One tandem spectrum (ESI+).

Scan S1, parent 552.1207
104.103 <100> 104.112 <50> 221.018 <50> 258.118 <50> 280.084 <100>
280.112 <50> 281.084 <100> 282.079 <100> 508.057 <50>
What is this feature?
No annotation. Retention time: 6.3 min.

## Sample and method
Sample origin: Homo sapiens
Acquired on: ABI Sciex 6600 TripleTOF
Study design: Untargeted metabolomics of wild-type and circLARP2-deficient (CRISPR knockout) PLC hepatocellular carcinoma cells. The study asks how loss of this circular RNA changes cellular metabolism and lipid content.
Genotype: circLARP2 knockout
Material: Cultured cells
Strain: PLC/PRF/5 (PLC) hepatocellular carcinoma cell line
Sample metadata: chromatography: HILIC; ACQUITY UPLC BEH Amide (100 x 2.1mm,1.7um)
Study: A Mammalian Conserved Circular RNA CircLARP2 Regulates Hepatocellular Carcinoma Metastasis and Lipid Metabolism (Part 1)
